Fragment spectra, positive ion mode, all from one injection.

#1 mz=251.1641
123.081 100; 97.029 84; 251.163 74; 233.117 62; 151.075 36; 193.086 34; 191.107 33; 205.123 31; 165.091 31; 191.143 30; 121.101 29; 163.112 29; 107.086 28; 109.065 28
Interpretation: Ion C15H23O3+, likely [M+H]+ of C15H22O3; structure open. tR 398 s.
Peak assignments: m/z 97.029 C5H5O2+ | m/z 107.086 C8H11+ | m/z 109.065 C7H9O+ | m/z 151.075 C9H11O2+ | m/z 163.112 C11H15O+ (loss of C4H8O2) | m/z 165.091 C10H13O2+ (loss of C5H10O) | m/z 191.107 C12H15O2+ (loss of C3H8O) | m/z 191.143 C13H19O+ (loss of C2H4O2) | m/z 193.086 C11H13O3+ (loss of C4H10) | m/z 205.123 C13H17O2+ (loss of C2H6O) | m/z 251.163 C15H23O3+ (precursor)
Structure candidates for C15H22O3 [M+H]+, most likely first: 2-cis,4-trans-xanthoxin, CC(C=CC12OC1(C)CC(O)CC2(C)C)=CC=O, p=0.12 | other, p=0.88

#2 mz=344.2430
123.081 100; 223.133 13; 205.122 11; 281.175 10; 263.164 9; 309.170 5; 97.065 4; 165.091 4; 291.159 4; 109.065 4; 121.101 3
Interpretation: Composition C18H34NO5+; not identified further. tR 414 s.
Peak assignments: m/z 97.065 C6H9O+ | m/z 263.164 C16H23O3+ (loss of C2H11NO2) | m/z 281.175 C16H25O4+ (loss of C2H9NO)

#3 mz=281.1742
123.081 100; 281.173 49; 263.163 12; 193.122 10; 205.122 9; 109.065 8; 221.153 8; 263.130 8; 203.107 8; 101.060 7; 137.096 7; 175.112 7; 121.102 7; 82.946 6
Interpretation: Composition C16H25O4+; not identified further. tR 429 s.
Peak assignments: m/z 101.060 C5H9O2+ | m/z 109.065 C7H9O+ | m/z 175.112 C12H15O+ | m/z 193.122 C12H17O2+ (loss of C4H8O2) | m/z 203.107 C13H15O2+ (loss of C3H10O2) | m/z 205.122 C13H17O2+ (loss of C3H8O2) | m/z 281.173 C16H25O4+ (precursor)

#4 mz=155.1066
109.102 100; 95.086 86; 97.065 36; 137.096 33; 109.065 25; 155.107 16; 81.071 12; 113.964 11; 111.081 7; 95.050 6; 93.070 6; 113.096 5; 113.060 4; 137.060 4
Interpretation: Composition C9H15O2+; not identified further. tR 314 s.
Peak assignments: m/z 81.071 C6H9+ (loss of C3H6O2) | m/z 93.070 C7H9+ (loss of C2H6O2) | m/z 95.050 C6H7O+ (loss of C3H8O) | m/z 95.086 C7H11+ (loss of C2H4O2) | m/z 97.065 C6H9O+ (loss of C3H6O) | m/z 109.065 C7H9O+ (loss of C2H6O) | m/z 109.102 C8H13+ (loss of CH2O2) | m/z 111.081 C7H11O+ (loss of C2H4O) | m/z 113.060 C6H9O2+ (loss of C3H6) | m/z 113.096 C7H13O+ (loss of C2H2O) | m/z 155.107 C9H15O2+ (precursor)

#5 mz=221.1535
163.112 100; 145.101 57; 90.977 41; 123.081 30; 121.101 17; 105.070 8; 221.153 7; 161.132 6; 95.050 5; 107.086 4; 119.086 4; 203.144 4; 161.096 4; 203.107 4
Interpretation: Composition C14H21O2+; not identified further. tR 452 s.
Peak assignments: m/z 95.050 C6H7O+ | m/z 105.070 C8H9+ | m/z 107.086 C8H11+ | m/z 119.086 C9H11+ | m/z 145.101 C11H13+ (loss of C3H8O2) | m/z 161.096 C11H13O+ (loss of C3H8O) | m/z 161.132 C12H17+ (loss of C2H4O2) | m/z 163.112 C11H15O+ (loss of C3H6O) | m/z 203.144 C14H19O+ (loss of H2O) | m/z 221.153 C14H21O2+ (precursor)

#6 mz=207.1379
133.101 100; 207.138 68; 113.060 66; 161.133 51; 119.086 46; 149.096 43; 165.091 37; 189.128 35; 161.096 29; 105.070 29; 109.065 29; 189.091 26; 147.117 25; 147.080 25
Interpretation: Composition C13H19O2+; not identified further. tR 321 s.
Peak assignments: m/z 105.070 C8H9+ | m/z 109.065 C7H9O+ (loss of C6H10O) | m/z 113.060 C6H9O2+ (loss of C7H10) | m/z 119.086 C9H11+ (loss of C4H8O2) | m/z 133.101 C10H13+ (loss of C3H6O2) | m/z 147.080 C10H11O+ (loss of C3H8O) | m/z 147.117 C11H15+ (loss of C2H4O2) | m/z 149.096 C10H13O+ (loss of C3H6O) | m/z 161.096 C11H13O+ (loss of C2H6O) | m/z 161.133 C12H17+ (loss of CH2O2) | m/z 165.091 C10H13O2+ (loss of C3H6) | m/z 189.128 C13H17O+ (loss of H2O) | m/z 207.138 C13H19O2+ (precursor)

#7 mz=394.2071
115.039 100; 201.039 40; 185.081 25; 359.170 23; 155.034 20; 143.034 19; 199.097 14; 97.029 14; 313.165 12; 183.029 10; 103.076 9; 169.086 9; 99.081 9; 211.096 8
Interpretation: Ion C17H32NO9+, likely [M+NH4]+ of C17H28O9; structure open. tR 456 s.
Peak assignments: m/z 97.029 C5H5O2+ | m/z 99.081 C6H11O+ | m/z 103.076 C5H11O2+ | m/z 115.039 C5H7O3+ | m/z 143.034 C6H7O4+ | m/z 155.034 C7H7O4+ | m/z 169.086 C9H13O3+ | m/z 183.029 C8H7O5+ | m/z 185.081 C9H13O4+ | m/z 199.097 C10H15O4+ | m/z 201.039 C8H9O6+ | m/z 211.096 C11H15O4+ | m/z 313.165 C16H25O6+ (loss of CH7NO3) | m/z 359.170 C17H27O8+ (loss of H2O + NH3)

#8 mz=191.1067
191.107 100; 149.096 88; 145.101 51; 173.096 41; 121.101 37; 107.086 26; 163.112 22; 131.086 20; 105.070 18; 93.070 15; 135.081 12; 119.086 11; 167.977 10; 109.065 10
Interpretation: Composition C12H15O2+; not identified further. tR 297 s.
Peak assignments: m/z 93.070 C7H9+ (loss of C5H6O2) | m/z 105.070 C8H9+ (loss of C4H6O2) | m/z 107.086 C8H11+ (loss of C4H4O2) | m/z 109.065 C7H9O+ (loss of C5H6O) | m/z 119.086 C9H11+ (loss of C3H4O2) | m/z 131.086 C10H11+ (loss of C2H4O2) | m/z 135.081 C9H11O+ (loss of C3H4O) | m/z 145.101 C11H13+ (loss of CH2O2) | m/z 149.096 C10H13O+ (loss of C2H2O) | m/z 163.112 C11H15O+ (loss of CO) | m/z 173.096 C12H13O+ (loss of H2O) | m/z 191.107 C12H15O2+ (precursor)

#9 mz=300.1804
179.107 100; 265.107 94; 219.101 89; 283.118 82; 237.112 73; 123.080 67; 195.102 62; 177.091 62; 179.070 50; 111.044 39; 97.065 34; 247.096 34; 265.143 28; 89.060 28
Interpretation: Ion C15H26NO5+, likely [M+NH4]+ of C15H22O5; structure open. tR 301 s.
Peak assignments: m/z 89.060 C4H9O2+ | m/z 97.065 C6H9O+ | m/z 111.044 C6H7O2+ | m/z 179.107 C11H15O2+ | m/z 195.102 C11H15O3+ | m/z 219.101 C13H15O3+ (loss of C2H11NO2) | m/z 237.112 C13H17O4+ (loss of C2H9NO) | m/z 265.143 C15H21O4+ (loss of H2O + NH3)

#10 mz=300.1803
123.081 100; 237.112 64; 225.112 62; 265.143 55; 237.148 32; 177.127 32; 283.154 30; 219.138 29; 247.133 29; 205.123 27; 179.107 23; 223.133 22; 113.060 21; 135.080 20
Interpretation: Composition C15H26NO5+; not identified further. tR 357 s.
Peak assignments: m/z 113.060 C6H9O2+ | m/z 135.080 C9H11O+ | m/z 177.127 C12H17O+ | m/z 179.107 C11H15O2+ | m/z 205.123 C13H17O2+ (loss of C2H9NO3) | m/z 219.138 C14H19O2+ (loss of CH7NO3) | m/z 223.133 C13H19O3+ (loss of C2H7NO2) | m/z 225.112 C12H17O4+ (loss of C3H9NO) | m/z 237.112 C13H17O4+ (loss of C2H9NO) | m/z 247.133 C15H19O3+ (loss of 2 H2O + NH3) | m/z 265.143 C15H21O4+ (loss of H2O + NH3) | m/z 283.154 C15H23O5+ (loss of NH3)

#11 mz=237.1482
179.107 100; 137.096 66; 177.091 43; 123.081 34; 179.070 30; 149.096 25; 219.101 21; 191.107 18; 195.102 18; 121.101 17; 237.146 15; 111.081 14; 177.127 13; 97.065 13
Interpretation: Composition C14H21O3+; not identified further. tR 272 s.
Peak assignments: m/z 97.065 C6H9O+ | m/z 111.081 C7H11O+ | m/z 149.096 C10H13O+ (loss of C4H8O2) | m/z 177.091 C11H13O2+ (loss of C3H8O) | m/z 177.127 C12H17O+ (loss of C2H4O2) | m/z 179.070 C10H11O3+ (loss of C4H10) | m/z 179.107 C11H15O2+ (loss of C3H6O) | m/z 191.107 C12H15O2+ (loss of C2H6O) | m/z 195.102 C11H15O3+ (loss of C3H6)

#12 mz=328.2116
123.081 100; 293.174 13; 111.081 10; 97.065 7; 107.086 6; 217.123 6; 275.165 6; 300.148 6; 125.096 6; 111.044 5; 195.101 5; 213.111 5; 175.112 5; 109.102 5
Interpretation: Composition C17H30NO5+; not identified further. tR 438 s.
Peak assignments: m/z 97.065 C6H9O+ | m/z 107.086 C8H11+ | m/z 109.102 C8H13+ | m/z 111.044 C6H7O2+ | m/z 111.081 C7H11O+ | m/z 125.096 C8H13O+ | m/z 175.112 C12H15O+ | m/z 195.101 C11H15O3+ | m/z 217.123 C14H17O2+ | m/z 275.165 C17H23O3+ (loss of 2 H2O + NH3) | m/z 293.174 C17H25O4+ (loss of H2O + NH3)

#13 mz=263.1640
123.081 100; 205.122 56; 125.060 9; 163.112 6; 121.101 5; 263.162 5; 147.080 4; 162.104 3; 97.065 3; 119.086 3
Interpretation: Ion formula probably C16H23O3+. This ion alone may not settle the call. tR 414 s.
Peak assignments: m/z 125.060 C7H9O2+ | m/z 163.112 C11H15O+ | m/z 205.122 C13H17O2+ (loss of C3H6O) | m/z 263.162 C16H23O3+ (precursor)

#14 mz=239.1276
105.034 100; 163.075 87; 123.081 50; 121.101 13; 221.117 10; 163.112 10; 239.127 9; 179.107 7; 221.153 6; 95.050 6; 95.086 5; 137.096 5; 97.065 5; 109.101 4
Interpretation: Ion C13H19O4+, likely [M+H]+ of C13H18O4; structure open. Class: Benzene and substituted derivatives. tR 444 s.
Peak assignments: m/z 95.050 C6H7O+ | m/z 95.086 C7H11+ | m/z 97.065 C6H9O+ | m/z 105.034 C7H5O+ | m/z 109.101 C8H13+ | m/z 163.075 C10H11O2+ (loss of C3H8O2) | m/z 163.112 C11H15O+ (loss of C2H4O3) | m/z 179.107 C11H15O2+ (loss of C2H4O2) | m/z 221.117 C13H17O3+ (loss of H2O) | m/z 239.127 C13H19O4+ (precursor)

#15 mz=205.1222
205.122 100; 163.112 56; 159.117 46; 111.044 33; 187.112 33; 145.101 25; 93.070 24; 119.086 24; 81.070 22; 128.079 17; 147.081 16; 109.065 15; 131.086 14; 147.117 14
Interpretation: Composition C13H17O2+; not identified further. tR 300 s.
Peak assignments: m/z 81.070 C6H9+ | m/z 93.070 C7H9+ | m/z 109.065 C7H9O+ (loss of C6H8O) | m/z 111.044 C6H7O2+ (loss of C7H10) | m/z 119.086 C9H11+ (loss of C4H6O2) | m/z 131.086 C10H11+ (loss of C3H6O2) | m/z 145.101 C11H13+ (loss of C2H4O2) | m/z 147.081 C10H11O+ (loss of C3H6O) | m/z 147.117 C11H15+ (loss of C2H2O2) | m/z 159.117 C12H15+ (loss of CH2O2) | m/z 163.112 C11H15O+ (loss of C2H2O) | m/z 187.112 C13H15O+ (loss of H2O) | m/z 205.122 C13H17O2+ (precursor)

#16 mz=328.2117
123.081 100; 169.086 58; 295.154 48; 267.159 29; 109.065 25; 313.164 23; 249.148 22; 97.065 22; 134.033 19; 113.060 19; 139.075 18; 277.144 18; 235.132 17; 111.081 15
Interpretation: Composition C17H30NO5+; not identified further. tR 367 s.
Peak assignments: m/z 97.065 C6H9O+ | m/z 109.065 C7H9O+ | m/z 111.081 C7H11O+ | m/z 113.060 C6H9O2+ | m/z 169.086 C9H13O3+ | m/z 235.132 C14H19O3+ (loss of C3H11NO2) | m/z 249.148 C15H21O3+ (loss of C2H9NO2) | m/z 267.159 C15H23O4+ (loss of C2H7NO)
Structure candidates for C17H26O5 [M+NH4]+, most likely first: Botrydial, CC(=O)OC1CC(C)C(C=O)C2(O)C1C(C)(C)CC2(C)C=O, p=0.12 | other, p=0.88

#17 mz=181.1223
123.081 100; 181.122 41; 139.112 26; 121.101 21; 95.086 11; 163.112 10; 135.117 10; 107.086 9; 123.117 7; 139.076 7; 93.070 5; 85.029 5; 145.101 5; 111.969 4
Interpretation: Composition C11H17O2+; not identified further. tR 464 s.
Peak assignments: m/z 85.029 C4H5O2+ (loss of C7H12) | m/z 93.070 C7H9+ (loss of C4H8O2) | m/z 95.086 C7H11+ (loss of C4H6O2) | m/z 107.086 C8H11+ (loss of C3H6O2) | m/z 123.117 C9H15+ (loss of C2H2O2) | m/z 135.117 C10H15+ (loss of CH2O2) | m/z 139.112 C9H15O+ (loss of C2H2O) | m/z 145.101 C11H13+ (loss of 2 H2O) | m/z 163.112 C11H15O+ (loss of H2O) | m/z 181.122 C11H17O2+ (precursor)

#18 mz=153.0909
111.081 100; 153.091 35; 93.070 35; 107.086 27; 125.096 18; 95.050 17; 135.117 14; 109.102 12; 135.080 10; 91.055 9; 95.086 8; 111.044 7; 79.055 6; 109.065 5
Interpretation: Composition C9H13O2+; not identified further. tR 365 s.
Peak assignments: m/z 79.055 C6H7+ (loss of C3H6O2) | m/z 91.055 C7H7+ (loss of C2H6O2) | m/z 93.070 C7H9+ (loss of C2H4O2) | m/z 95.050 C6H7O+ (loss of C3H6O) | m/z 95.086 C7H11+ (loss of C2H2O2) | m/z 107.086 C8H11+ (loss of CH2O2) | m/z 109.065 C7H9O+ (loss of C2H4O) | m/z 109.102 C8H13+ (loss of CO2) | m/z 111.044 C6H7O2+ (loss of C3H6) | m/z 111.081 C7H11O+ (loss of C2H2O) | m/z 125.096 C8H13O+ (loss of CO) | m/z 135.080 C9H11O+ (loss of H2O) | m/z 153.091 C9H13O2+ (precursor)

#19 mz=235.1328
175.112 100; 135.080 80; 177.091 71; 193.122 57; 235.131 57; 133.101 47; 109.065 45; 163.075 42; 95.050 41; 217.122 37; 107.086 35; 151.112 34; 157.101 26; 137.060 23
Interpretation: Composition C14H19O3+; not identified further. tR 285 s.
Peak assignments: m/z 95.050 C6H7O+ | m/z 107.086 C8H11+ | m/z 109.065 C7H9O+ | m/z 133.101 C10H13+ | m/z 135.080 C9H11O+ | m/z 137.060 C8H9O2+ (loss of C6H10O) | m/z 151.112 C10H15O+ (loss of C4H4O2) | m/z 157.101 C12H13+ (loss of C2H6O3) | m/z 163.075 C10H11O2+ (loss of C4H8O) | m/z 175.112 C12H15O+ (loss of C2H4O2) | m/z 177.091 C11H13O2+ (loss of C3H6O) | m/z 193.122 C12H17O2+ (loss of C2H2O) | m/z 235.131 C14H19O3+ (precursor)

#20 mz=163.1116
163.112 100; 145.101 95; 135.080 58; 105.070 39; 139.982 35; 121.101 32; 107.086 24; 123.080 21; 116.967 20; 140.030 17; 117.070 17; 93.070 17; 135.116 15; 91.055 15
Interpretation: Composition C11H15O+; not identified further. tR 269 s.
Peak assignments: m/z 91.055 C7H7+ (loss of C4H8O) | m/z 93.070 C7H9+ (loss of C4H6O) | m/z 105.070 C8H9+ (loss of C3H6O) | m/z 107.086 C8H11+ (loss of C3H4O) | m/z 117.070 C9H9+ (loss of C2H6O) | m/z 135.080 C9H11O+ (loss of C2H4) | m/z 135.116 C10H15+ (loss of CO) | m/z 145.101 C11H13+ (loss of H2O) | m/z 163.112 C11H15O+ (precursor)

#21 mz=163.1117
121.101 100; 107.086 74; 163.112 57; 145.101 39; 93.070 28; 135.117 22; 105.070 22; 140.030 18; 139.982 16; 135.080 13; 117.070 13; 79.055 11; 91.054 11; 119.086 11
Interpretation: Composition C11H15O+; not identified further. tR 339 s.
Peak assignments: m/z 79.055 C6H7+ (loss of C5H8O) | m/z 91.054 C7H7+ (loss of C4H8O) | m/z 93.070 C7H9+ (loss of C4H6O) | m/z 105.070 C8H9+ (loss of C3H6O) | m/z 107.086 C8H11+ (loss of C3H4O) | m/z 117.070 C9H9+ (loss of C2H6O) | m/z 119.086 C9H11+ (loss of C2H4O) | m/z 135.080 C9H11O+ (loss of C2H4) | m/z 135.117 C10H15+ (loss of CO) | m/z 145.101 C11H13+ (loss of H2O) | m/z 163.112 C11H15O+ (precursor)

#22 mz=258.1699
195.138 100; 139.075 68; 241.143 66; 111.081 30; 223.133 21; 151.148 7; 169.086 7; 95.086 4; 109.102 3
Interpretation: Composition C13H24NO4+; not identified further. tR 433 s.
Peak assignments: m/z 111.081 C7H11O+ | m/z 151.148 C11H19+ | m/z 169.086 C9H13O3+ (loss of C4H11NO) | m/z 195.138 C12H19O2+ (loss of CH5NO2) | m/z 223.133 C13H19O3+ (loss of H2O + NH3) | m/z 241.143 C13H21O4+ (loss of NH3)

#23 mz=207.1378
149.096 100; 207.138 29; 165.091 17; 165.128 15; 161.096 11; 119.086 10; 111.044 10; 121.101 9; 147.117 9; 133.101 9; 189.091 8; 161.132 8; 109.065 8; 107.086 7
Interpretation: Composition C13H19O2+; not identified further. tR 293 s.
Peak assignments: m/z 107.086 C8H11+ | m/z 109.065 C7H9O+ (loss of C6H10O) | m/z 111.044 C6H7O2+ (loss of C7H12) | m/z 119.086 C9H11+ (loss of C4H8O2) | m/z 133.101 C10H13+ (loss of C3H6O2) | m/z 147.117 C11H15+ (loss of C2H4O2) | m/z 149.096 C10H13O+ (loss of C3H6O) | m/z 161.096 C11H13O+ (loss of C2H6O) | m/z 161.132 C12H17+ (loss of CH2O2) | m/z 165.091 C10H13O2+ (loss of C3H6) | m/z 165.128 C11H17O+ (loss of C2H2O) | m/z 207.138 C13H19O2+ (precursor)

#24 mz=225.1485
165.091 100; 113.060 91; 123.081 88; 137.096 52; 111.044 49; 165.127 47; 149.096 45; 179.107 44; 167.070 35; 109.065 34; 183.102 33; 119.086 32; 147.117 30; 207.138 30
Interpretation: Ion C13H21O3+, likely [M+H]+ of C13H20O3; structure open. tR 294 s.
Peak assignments: m/z 109.065 C7H9O+ | m/z 111.044 C6H7O2+ | m/z 113.060 C6H9O2+ | m/z 119.086 C9H11+ | m/z 147.117 C11H15+ (loss of C2H6O3) | m/z 149.096 C10H13O+ (loss of C3H8O2) | m/z 165.091 C10H13O2+ (loss of C3H8O) | m/z 165.127 C11H17O+ (loss of C2H4O2) | m/z 167.070 C9H11O3+ (loss of C4H10) | m/z 179.107 C11H15O2+ (loss of C2H6O) | m/z 183.102 C10H15O3+ (loss of C3H6) | m/z 207.138 C13H19O2+ (loss of H2O)

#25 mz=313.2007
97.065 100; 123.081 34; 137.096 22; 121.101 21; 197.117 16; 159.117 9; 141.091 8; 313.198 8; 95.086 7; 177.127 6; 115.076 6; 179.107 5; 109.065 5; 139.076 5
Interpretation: Composition C17H29O5+; not identified further. tR 434 s.
Peak assignments: m/z 95.086 C7H11+ | m/z 97.065 C6H9O+ | m/z 109.065 C7H9O+ | m/z 115.076 C6H11O2+ | m/z 141.091 C8H13O2+ | m/z 159.117 C12H15+ | m/z 177.127 C12H17O+ | m/z 179.107 C11H15O2+ | m/z 197.117 C11H17O3+ | m/z 313.198 C17H29O5+ (precursor)

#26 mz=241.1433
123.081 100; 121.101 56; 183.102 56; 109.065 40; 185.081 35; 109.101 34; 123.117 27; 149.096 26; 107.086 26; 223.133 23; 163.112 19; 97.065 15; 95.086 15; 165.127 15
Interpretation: Composition C13H21O4+; not identified further. tR 457 s.
Peak assignments: m/z 95.086 C7H11+ | m/z 97.065 C6H9O+ | m/z 107.086 C8H11+ | m/z 109.065 C7H9O+ | m/z 109.101 C8H13+ | m/z 123.117 C9H15+ | m/z 149.096 C10H13O+ (loss of C3H8O3) | m/z 163.112 C11H15O+ (loss of C2H6O3) | m/z 165.127 C11H17O+ (loss of C2H4O3) | m/z 183.102 C10H15O3+ (loss of C3H6O) | m/z 185.081 C9H13O4+ (loss of C4H8) | m/z 223.133 C13H19O3+ (loss of H2O)

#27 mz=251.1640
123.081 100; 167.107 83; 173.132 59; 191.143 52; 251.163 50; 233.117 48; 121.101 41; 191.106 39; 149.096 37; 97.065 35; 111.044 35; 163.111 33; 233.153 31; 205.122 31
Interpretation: Composition C15H23O3+; not identified further. tR 366 s.
Peak assignments: m/z 97.065 C6H9O+ | m/z 111.044 C6H7O2+ | m/z 149.096 C10H13O+ | m/z 163.111 C11H15O+ (loss of C4H8O2) | m/z 167.107 C10H15O2+ (loss of C5H8O) | m/z 173.132 C13H17+ (loss of C2H6O3) | m/z 191.106 C12H15O2+ (loss of C3H8O) | m/z 191.143 C13H19O+ (loss of C2H4O2) | m/z 233.153 C15H21O2+ (loss of H2O) | m/z 251.163 C15H23O3+ (precursor)

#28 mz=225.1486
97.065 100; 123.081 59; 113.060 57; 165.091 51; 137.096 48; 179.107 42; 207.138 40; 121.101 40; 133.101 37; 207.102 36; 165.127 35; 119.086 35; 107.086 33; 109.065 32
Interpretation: Composition C13H21O3+; not identified further. tR 316 s.
Peak assignments: m/z 97.065 C6H9O+ | m/z 107.086 C8H11+ | m/z 109.065 C7H9O+ | m/z 113.060 C6H9O2+ | m/z 119.086 C9H11+ | m/z 133.101 C10H13+ (loss of C3H8O3) | m/z 165.091 C10H13O2+ (loss of C3H8O) | m/z 165.127 C11H17O+ (loss of C2H4O2) | m/z 179.107 C11H15O2+ (loss of C2H6O) | m/z 207.138 C13H19O2+ (loss of H2O)

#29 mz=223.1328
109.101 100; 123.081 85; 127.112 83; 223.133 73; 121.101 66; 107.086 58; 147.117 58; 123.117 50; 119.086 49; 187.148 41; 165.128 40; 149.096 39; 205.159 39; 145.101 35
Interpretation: Composition C13H19O3+; not identified further. tR 453 s.
Peak assignments: m/z 107.086 C8H11+ | m/z 109.101 C8H13+ | m/z 119.086 C9H11+ | m/z 123.117 C9H15+ | m/z 127.112 C8H15O+ (loss of C5H4O2) | m/z 145.101 C11H13+ (loss of C2H6O3) | m/z 147.117 C11H15+ (loss of C2H4O3) | m/z 149.096 C10H13O+ (loss of C3H6O2) | m/z 165.128 C11H17O+ (loss of C2H2O2) | m/z 223.133 C13H19O3+ (precursor)

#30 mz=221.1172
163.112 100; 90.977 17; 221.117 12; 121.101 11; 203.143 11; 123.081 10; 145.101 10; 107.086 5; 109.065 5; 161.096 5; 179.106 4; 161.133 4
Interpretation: Composition C13H17O3+; not identified further. tR 365 s.
Peak assignments: m/z 107.086 C8H11+ | m/z 109.065 C7H9O+ | m/z 145.101 C11H13+ (loss of C2H4O3) | m/z 161.096 C11H13O+ (loss of C2H4O2) | m/z 163.112 C11H15O+ (loss of C2H2O2) | m/z 179.106 C11H15O2+ (loss of C2H2O) | m/z 221.117 C13H17O3+ (precursor)

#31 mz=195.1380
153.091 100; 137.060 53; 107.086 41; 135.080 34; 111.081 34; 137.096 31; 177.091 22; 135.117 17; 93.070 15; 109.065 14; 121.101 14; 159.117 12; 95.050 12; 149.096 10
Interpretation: Composition C12H19O2+; not identified further. tR 364 s.
Peak assignments: m/z 93.070 C7H9+ | m/z 95.050 C6H7O+ | m/z 107.086 C8H11+ (loss of C4H8O2) | m/z 109.065 C7H9O+ (loss of C5H10O) | m/z 111.081 C7H11O+ (loss of C5H8O) | m/z 135.080 C9H11O+ (loss of C3H8O) | m/z 135.117 C10H15+ (loss of C2H4O2) | m/z 137.060 C8H9O2+ (loss of C4H10) | m/z 149.096 C10H13O+ (loss of C2H6O) | m/z 153.091 C9H13O2+ (loss of C3H6) | m/z 159.117 C12H15+ (loss of 2 H2O)

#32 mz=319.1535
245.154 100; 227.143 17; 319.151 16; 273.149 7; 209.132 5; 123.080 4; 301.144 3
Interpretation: Ion C18H23O5+, likely [M+H]+ of C18H22O5; structure open. tR 403 s.
Peak assignments: m/z 209.132 C16H17+ | m/z 227.143 C16H19O+ (loss of C2H4O4) | m/z 245.154 C16H21O2+ (loss of C2H2O3) | m/z 273.149 C17H21O3+ (loss of CH2O2) | m/z 319.151 C18H23O5+ (precursor)

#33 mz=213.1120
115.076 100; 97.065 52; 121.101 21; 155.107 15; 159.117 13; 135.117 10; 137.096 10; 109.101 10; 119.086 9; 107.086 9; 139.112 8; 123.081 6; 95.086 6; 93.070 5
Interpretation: Composition C11H17O4+; not identified further. tR 312 s.
Peak assignments: m/z 93.070 C7H9+ | m/z 95.086 C7H11+ | m/z 97.065 C6H9O+ | m/z 107.086 C8H11+ | m/z 109.101 C8H13+ | m/z 115.076 C6H11O2+ (loss of C5H6O2) | m/z 119.086 C9H11+ (loss of C2H6O4) | m/z 135.117 C10H15+ (loss of CH2O4) | m/z 139.112 C9H15O+ (loss of C2H2O3) | m/z 155.107 C9H15O2+ (loss of C2H2O2)

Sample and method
Mass spectrometer: Q Exactive
Method: IODA acquisition, positive mode
Run type: blank
Title: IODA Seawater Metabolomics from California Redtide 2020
